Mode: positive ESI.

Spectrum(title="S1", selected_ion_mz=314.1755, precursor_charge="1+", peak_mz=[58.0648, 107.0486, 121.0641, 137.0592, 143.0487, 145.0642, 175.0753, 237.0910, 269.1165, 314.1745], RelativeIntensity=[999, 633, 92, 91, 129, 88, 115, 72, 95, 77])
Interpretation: C19H24NO3, seen as [M]+. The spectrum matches Lotusine, COc1cc2c(cc1O)CC[N+](C)(C)C2Cc1ccc(O)cc1 (MSI level 2). The isomer Magnocurarine (COc1cc2c(cc1O)C(Cc1ccc(O)cc1)[N+](C)(C)CC2) fits about as well. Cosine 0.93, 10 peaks. Retention time: 4.9 min.
Fragment ions: 58.0648 = C3H8N+ | 107.0486 = C7H7O+ | 121.0641 = C8H9O+ | 137.0592 = C8H9O2+ | 143.0487 = C10H7O+ | 145.0642 = C10H9O+ | 175.0753 = C11H11O2+ | 237.0910 = C16H13O2+ (loss of C3H11NO) | 269.1165 = C17H17O3+ (loss of C2H7N) | 314.1745 = C19H24NO3+ (precursor)

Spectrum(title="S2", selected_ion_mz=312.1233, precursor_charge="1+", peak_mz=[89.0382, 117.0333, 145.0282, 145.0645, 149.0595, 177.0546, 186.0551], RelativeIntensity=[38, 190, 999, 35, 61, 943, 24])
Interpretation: Composition C18H18NO4+; not identified further. Retention time: 4.9 min.
Fragment ions: 117.0333 = C8H5O+ | 145.0282 = C9H5O2+ | 149.0595 = C9H9O2+ | 177.0546 = C10H9O3+

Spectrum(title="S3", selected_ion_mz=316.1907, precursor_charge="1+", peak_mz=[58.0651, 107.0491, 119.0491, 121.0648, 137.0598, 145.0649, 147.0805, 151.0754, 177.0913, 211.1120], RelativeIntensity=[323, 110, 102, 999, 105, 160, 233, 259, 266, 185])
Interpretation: Likely formula C19H25NO3 ([M+H]+, ion C19H26NO3+). Retention time: 5.0 min.
Fragment ions: 58.0651 = C3H8N+ | 107.0491 = C7H7O+ | 119.0491 = C8H7O+ | 121.0648 = C8H9O+ | 137.0598 = C8H9O2+ | 145.0649 = C10H9O+ | 147.0805 = C10H11O+ | 151.0754 = C9H11O2+ | 177.0913 = C11H13O2+ | 211.1120 = C15H15O+

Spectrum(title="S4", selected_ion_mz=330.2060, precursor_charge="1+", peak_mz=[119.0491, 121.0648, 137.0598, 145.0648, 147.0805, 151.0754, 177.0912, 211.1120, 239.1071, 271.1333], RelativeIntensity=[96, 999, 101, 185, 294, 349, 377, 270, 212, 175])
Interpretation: Composition C20H28NO3+; not identified further. Retention time: 5.0 min.
Fragment ions: 119.0491 = C8H7O+ | 121.0648 = C8H9O+ | 137.0598 = C8H9O2+ | 145.0648 = C10H9O+ | 147.0805 = C10H11O+ | 151.0754 = C9H11O2+ | 177.0912 = C11H13O2+ | 211.1120 = C15H15O+

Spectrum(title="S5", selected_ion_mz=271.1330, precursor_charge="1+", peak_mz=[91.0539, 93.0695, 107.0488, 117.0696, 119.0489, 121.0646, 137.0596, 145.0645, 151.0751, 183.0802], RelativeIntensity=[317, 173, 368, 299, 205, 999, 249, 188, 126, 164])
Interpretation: Composition C17H19O3+; not identified further. Co-elutes with S4, which gives this ion as a fragment: possibly formed in the source. Retention time: 5.0 min.
Fragment ions: 91.0539 = C7H7+ | 93.0695 = C7H9+ | 107.0488 = C7H7O+ | 117.0696 = C9H9+ | 119.0489 = C8H7O+ | 121.0646 = C8H9O+ | 137.0596 = C8H9O2+ | 145.0645 = C10H9O+ | 151.0751 = C9H11O2+ | 183.0802 = C13H11O+ (loss of C4H8O2)

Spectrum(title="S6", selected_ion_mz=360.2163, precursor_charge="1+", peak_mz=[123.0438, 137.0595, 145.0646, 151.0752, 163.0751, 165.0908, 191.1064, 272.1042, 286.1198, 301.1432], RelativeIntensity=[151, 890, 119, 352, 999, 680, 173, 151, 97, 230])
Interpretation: Composition C21H30NO4+; not identified further. Retention time: 5.0 min.
Fragment ions: 123.0438 = C7H7O2+ | 137.0595 = C8H9O2+ | 145.0646 = C10H9O+ | 151.0752 = C9H11O2+ | 163.0751 = C10H11O2+ | 165.0908 = C10H13O2+ | 191.1064 = C12H15O2+ | 272.1042 = C16H16O4+• | 301.1432 = C18H21O4+ (loss of C3H9N)

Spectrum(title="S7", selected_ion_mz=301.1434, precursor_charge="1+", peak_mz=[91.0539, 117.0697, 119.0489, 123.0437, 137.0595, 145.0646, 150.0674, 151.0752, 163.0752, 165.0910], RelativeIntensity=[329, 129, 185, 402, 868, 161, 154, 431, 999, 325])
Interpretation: Composition C18H21O4+; not identified further. Possibly an in-source product of S6. Retention time: 5.0 min.
Fragment ions: 91.0539 = C7H7+ | 117.0697 = C9H9+ | 119.0489 = C8H7O+ | 123.0437 = C7H7O2+ | 137.0595 = C8H9O2+ | 145.0646 = C10H9O+ | 150.0674 = C9H10O2+• | 151.0752 = C9H11O2+ | 163.0752 = C10H11O2+ | 165.0910 = C10H13O2+

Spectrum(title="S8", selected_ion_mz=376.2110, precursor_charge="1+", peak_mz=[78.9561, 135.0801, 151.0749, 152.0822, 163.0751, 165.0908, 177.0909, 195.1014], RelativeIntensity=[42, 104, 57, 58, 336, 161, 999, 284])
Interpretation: Likely formula C21H26O5 ([M+NH4]+, ion C21H30NO5+). Retention time: 5.0 min.
Fragment ions: 135.0801 = C9H11O+ | 151.0749 = C9H11O2+ | 163.0751 = C10H11O2+ | 165.0908 = C10H13O2+ | 177.0909 = C11H13O2+ | 195.1014 = C11H15O3+

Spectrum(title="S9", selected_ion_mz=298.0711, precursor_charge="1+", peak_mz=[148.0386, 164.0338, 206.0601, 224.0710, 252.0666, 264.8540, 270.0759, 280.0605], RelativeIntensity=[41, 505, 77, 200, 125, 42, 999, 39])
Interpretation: Composition C16H12NO5+; not identified further. Retention time: 5.1 min.
Structure candidates for C16H11NO5 [M+H]+, most likely first: N#CC(=Cc1ccc(O)c(O)c1)C(=O)c1ccc(O)c(O)c1 0.27 | something else 0.73
Fragment ions: 148.0386 = C8H6NO2+ | 164.0338 = C8H6NO3+ | 206.0601 = C14H8NO+ (loss of C2H4O4) | 224.0710 = C14H10NO2+ (loss of C2H2O3) | 270.0759 = C15H12NO4+ (loss of CO)

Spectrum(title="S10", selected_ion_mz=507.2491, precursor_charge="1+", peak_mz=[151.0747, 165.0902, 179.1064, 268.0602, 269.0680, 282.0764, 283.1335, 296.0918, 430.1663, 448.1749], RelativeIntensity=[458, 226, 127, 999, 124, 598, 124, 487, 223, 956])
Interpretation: No annotation. Retention time: 5.1 min.

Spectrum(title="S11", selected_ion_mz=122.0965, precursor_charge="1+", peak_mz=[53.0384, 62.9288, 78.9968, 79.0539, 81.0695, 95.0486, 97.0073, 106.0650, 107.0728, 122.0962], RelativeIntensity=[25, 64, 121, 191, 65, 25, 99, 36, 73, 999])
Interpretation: Composition C8H12N+; not identified further. Retention time: 5.1 min.
Fragment ions: 53.0384 = C4H5+ (loss of C4H7N) | 79.0539 = C6H7+ (loss of C2H5N) | 81.0695 = C6H9+ (loss of C2H3N) | 106.0650 = C7H8N+ (loss of CH4) | 107.0728 = C7H9N+• | 122.0962 = C8H12N+ (precursor)

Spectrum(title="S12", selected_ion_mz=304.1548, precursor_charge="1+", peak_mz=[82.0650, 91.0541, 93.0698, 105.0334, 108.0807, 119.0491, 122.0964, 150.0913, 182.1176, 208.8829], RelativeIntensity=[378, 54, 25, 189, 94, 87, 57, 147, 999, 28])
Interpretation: Cocaine, C17H21NO4, [M+H]+, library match (level 2). SMILES COC(=O)C1C(OC(=O)c2ccccc2)CC2CCC1N2C. Retention time: 5.2 min.
Fragment ions: 82.0650 = C5H8N+ | 91.0541 = C7H7+ | 93.0698 = C7H9+ | 105.0334 = C7H5O+ benzoyl | 108.0807 = C7H10N+ | 119.0491 = C8H7O+ | 122.0964 = C8H12N+ | 150.0913 = C9H12NO+ | 182.1176 = C10H16NO2+

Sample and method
Species: Piper fimbriulatum
Method: Orbitrap ID-X, LC-MS/MS
Dataset: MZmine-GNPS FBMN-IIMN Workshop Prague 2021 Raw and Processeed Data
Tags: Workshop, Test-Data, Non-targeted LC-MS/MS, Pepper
